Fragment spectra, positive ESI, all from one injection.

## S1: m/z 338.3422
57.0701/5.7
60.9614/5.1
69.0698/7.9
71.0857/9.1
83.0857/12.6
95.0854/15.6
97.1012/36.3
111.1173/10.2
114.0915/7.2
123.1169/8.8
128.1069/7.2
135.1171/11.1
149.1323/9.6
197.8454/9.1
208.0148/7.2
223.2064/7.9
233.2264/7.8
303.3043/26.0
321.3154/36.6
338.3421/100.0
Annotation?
[M+H]+ of FA 22:1 amide, C22H43NO.
Peaks:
m/z 338.3421 C22H44NO+ precursor
m/z 321.3154 C22H41O+ loss of NH3
m/z 303.3043 C22H39+ loss of H2O + NH3
m/z 223.2064 C15H27O+
m/z 149.1323 C11H17+
m/z 135.1171 C10H15+
m/z 128.1069 C7H14NO+
m/z 123.1169 C9H15+
m/z 114.0915 C6H12NO+
m/z 111.1173 C8H15+
m/z 97.1012 C7H13+
m/z 95.0854 C7H11+
m/z 83.0857 C6H11+
m/z 71.0857 C5H11+
m/z 69.0698 C5H9+
m/z 57.0701 C4H9+

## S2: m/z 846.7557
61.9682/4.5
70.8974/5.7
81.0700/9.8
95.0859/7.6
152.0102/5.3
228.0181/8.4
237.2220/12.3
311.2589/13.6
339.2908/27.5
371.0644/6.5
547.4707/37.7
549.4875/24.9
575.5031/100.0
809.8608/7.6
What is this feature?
Level 3: TG 50:3 | C53H96O6 | [M+NH4]+.
Peaks:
m/z 575.5031 C37H67O4+
m/z 549.4875 C35H65O4+
m/z 339.2908 C21H39O3+
m/z 311.2589 C19H35O3+
m/z 237.2220 C16H29O+
m/z 95.0859 C7H11+
m/z 81.0700 C6H9+

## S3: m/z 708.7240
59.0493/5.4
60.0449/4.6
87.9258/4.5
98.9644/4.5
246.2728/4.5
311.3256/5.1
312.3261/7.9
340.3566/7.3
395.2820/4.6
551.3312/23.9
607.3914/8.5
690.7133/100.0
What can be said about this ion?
Ion C46H94NO3+, likely [M+H]+ of C46H93NO3; structure open. Class: Sphingolipids.
Peaks:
m/z 690.7133 C46H92NO2+ loss of H2O
m/z 340.3566 C22H46NO+
m/z 312.3261 C20H42NO+
m/z 60.0449 C2H6NO+
m/z 59.0493 C3H7O+

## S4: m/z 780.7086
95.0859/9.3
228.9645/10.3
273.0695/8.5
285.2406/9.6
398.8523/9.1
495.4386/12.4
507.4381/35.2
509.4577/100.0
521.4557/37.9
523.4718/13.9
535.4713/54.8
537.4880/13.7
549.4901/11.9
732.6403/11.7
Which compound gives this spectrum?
triacylglycerol; TG 45:1; C48H90O6; [M+NH4]+. Only the total of carbons and double bonds is known.
Peaks:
m/z 549.4901 C35H65O4+
m/z 537.4880 C34H65O4+
m/z 535.4713 C34H63O4+
m/z 523.4718 C33H63O4+
m/z 521.4557 C33H61O4+
m/z 509.4577 C32H61O4+
m/z 95.0859 C7H11+

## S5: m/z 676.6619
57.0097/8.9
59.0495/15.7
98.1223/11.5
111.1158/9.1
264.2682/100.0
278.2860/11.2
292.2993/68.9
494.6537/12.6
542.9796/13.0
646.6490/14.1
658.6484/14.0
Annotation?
Ion C44H86NO3+, likely [M+H]+ of C44H85NO3; structure open. Class: Sphingolipids.
Peaks:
m/z 658.6484 C44H84NO2+ loss of H2O
m/z 646.6490 C43H84NO2+ loss of CH2O
m/z 292.2993 C20H38N+
m/z 264.2682 C18H34N+
m/z 59.0495 C3H7O+

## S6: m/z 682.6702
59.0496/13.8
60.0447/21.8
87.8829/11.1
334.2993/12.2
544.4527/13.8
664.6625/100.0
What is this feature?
Ion C43H88NO4+, likely [M+H]+ of C43H87NO4; structure open. Class: Sphingolipids.
Peaks:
m/z 664.6625 C43H86NO3+ loss of H2O
m/z 60.0447 C2H6NO+
m/z 59.0496 C3H7O+

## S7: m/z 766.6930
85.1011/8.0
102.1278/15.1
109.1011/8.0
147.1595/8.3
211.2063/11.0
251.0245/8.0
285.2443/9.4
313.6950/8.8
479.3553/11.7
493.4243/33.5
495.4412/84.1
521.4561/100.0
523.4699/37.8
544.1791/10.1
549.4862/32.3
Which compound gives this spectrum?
Ion formula C47H92NO6+; adduct and structure open. Class: Glycerolipids.
Peaks:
m/z 521.4561 C33H61O4+
m/z 495.4412 C31H59O4+
m/z 493.4243 C31H57O4+
m/z 211.2063 C14H27O+
m/z 109.1011 C8H13+
m/z 85.1011 C6H13+

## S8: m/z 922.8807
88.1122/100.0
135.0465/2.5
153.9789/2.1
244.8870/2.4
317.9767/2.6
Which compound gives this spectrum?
Ion formula C58H116NO6+; adduct and structure open.

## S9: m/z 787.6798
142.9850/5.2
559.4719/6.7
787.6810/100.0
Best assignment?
Tentative composition C48H92NaO6+.
Peaks:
m/z 787.6810 C48H92NaO6+ precursor
m/z 559.4719 C34H64NaO4+

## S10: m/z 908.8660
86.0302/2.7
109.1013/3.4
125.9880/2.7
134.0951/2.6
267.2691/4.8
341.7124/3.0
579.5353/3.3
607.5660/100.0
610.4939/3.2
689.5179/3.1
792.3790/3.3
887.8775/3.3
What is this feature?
Level 3: TG 54:0 | C57H110O6 | [M+NH4]+.
Peaks:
m/z 607.5660 C39H75O4+
m/z 267.2691 C18H35O+

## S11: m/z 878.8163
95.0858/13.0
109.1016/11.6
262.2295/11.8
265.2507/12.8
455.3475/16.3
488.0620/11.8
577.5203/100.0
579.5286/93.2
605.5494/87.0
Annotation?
Ion C55H108NO6+, likely [M+NH4]+ of C55H104O6; structure open. Class: Glycerolipids.
Peaks:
m/z 605.5494 C39H73O4+
m/z 577.5203 C37H69O4+
m/z 262.2295 C18H30O+•
m/z 109.1016 C8H13+
m/z 95.0858 C7H11+

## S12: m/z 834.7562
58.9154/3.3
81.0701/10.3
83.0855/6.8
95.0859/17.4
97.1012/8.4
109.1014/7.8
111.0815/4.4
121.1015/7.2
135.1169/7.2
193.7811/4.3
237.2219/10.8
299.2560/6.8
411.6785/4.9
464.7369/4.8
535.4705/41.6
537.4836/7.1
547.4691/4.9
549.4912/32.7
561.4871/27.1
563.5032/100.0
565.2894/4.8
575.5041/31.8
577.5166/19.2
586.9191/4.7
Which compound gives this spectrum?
[M+NH4]+ of TG 49:2, C52H96O6 (rule-based lipid annotation).
Peaks:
m/z 575.5041 C37H67O4+
m/z 563.5032 C36H67O4+
m/z 561.4871 C36H65O4+
m/z 237.2219 C16H29O+
m/z 135.1169 C10H15+
m/z 121.1015 C9H13+
m/z 111.0815 C7H11O+
m/z 109.1014 C8H13+
m/z 97.1012 C7H13+
m/z 95.0859 C7H11+
m/z 83.0855 C6H11+
m/z 81.0701 C6H9+

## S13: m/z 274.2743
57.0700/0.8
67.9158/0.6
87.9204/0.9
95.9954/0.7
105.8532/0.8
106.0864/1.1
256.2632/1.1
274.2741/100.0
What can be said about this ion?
Ion C16H36NO2+, likely [M+H]+ of C16H35NO2; structure open.
Chance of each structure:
Lauryldiethanolamine, CCCCCCCCCCCCN(CCO)CCO as [M+H]+: 0.33
Dodecyl isobutyrate, CCCCCCCCCCCCOC(=O)C(C)C as [M+NH4]+: 0.05
Dodecyl butyrate, CCCCCCCCCCCCOC(=O)CCC as [M+NH4]+: 0.03
something else: 0.59
Peaks:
m/z 274.2741 C16H36NO2+ precursor
m/z 256.2632 C16H34NO+ loss of H2O
m/z 106.0864 C4H12NO2+
m/z 57.0700 C4H9+

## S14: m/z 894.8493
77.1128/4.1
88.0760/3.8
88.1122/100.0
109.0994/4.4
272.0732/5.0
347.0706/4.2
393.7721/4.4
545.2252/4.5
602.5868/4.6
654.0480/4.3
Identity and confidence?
Ion formula C56H112NO6+; adduct and structure open. Class: Glycerolipids.

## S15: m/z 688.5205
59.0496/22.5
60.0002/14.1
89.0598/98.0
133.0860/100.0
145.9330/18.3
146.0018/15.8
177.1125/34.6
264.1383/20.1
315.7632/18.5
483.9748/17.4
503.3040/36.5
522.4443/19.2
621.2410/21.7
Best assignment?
Ion formula C34H74NO12+; adduct and structure open. Class: Organooxygen compounds.
Peaks:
m/z 264.1383 C18H18NO+
m/z 177.1125 C8H17O4+
m/z 133.0860 C6H13O3+
m/z 89.0598 C4H9O2+
m/z 59.0496 C3H7O+

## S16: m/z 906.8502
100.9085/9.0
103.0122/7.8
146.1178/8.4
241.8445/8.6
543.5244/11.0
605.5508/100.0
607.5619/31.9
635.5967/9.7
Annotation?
Ion C57H112NO6+, likely [M+NH4]+ of C57H108O6; structure open. Class: Glycerolipids.
Peaks:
m/z 635.5967 C41H79O4+
m/z 605.5508 C39H73O4+

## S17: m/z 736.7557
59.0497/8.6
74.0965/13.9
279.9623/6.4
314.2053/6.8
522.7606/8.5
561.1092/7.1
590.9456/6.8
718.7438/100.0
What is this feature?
Ion C48H98NO3+, likely [M+H]+ of C48H97NO3; structure open. Class: Sphingolipids.
Peaks:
m/z 718.7438 C48H96NO2+ loss of H2O
m/z 74.0965 C4H12N+
m/z 59.0497 C3H7O+

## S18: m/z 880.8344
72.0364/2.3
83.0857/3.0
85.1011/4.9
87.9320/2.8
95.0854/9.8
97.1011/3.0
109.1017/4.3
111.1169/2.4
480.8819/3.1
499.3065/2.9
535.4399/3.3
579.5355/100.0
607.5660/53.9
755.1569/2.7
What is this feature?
triacylglycerol; TG 52:0; C55H106O6; [M+NH4]+.
Peaks:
m/z 607.5660 C39H75O4+
m/z 579.5355 C37H71O4+
m/z 109.1017 C8H13+
m/z 95.0854 C7H11+
m/z 85.1011 C6H13+

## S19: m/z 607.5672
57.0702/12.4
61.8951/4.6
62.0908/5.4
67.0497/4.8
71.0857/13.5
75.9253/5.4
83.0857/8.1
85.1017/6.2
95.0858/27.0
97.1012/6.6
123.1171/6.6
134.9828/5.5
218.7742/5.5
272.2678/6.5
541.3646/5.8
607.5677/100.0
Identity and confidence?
Ion formula C39H75O4+; adduct and structure open. Class: Glycerolipids.
Peaks:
m/z 607.5677 C39H75O4+ precursor
m/z 123.1171 C9H15+
m/z 97.1012 C7H13+
m/z 95.0858 C7H11+
m/z 85.1017 C6H13+
m/z 83.0857 C6H11+
m/z 71.0857 C5H11+
m/z 57.0702 C4H9+

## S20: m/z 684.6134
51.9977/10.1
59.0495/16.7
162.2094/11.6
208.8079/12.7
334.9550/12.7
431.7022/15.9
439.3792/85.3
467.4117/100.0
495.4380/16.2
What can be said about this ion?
triacylglycerol; TG 38:0; C41H78O6; [M+NH4]+.
Peaks:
m/z 439.3792 C27H51O4+
m/z 59.0495 C3H7O+

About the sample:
Sample origin: Homo sapiens
Instrument: Thermo Q Exactive Orbitrap
Extract: butanol-methanol (1:1)
Method: positive polarity, reversed-phase C18
Material: LNCaP AI cells
This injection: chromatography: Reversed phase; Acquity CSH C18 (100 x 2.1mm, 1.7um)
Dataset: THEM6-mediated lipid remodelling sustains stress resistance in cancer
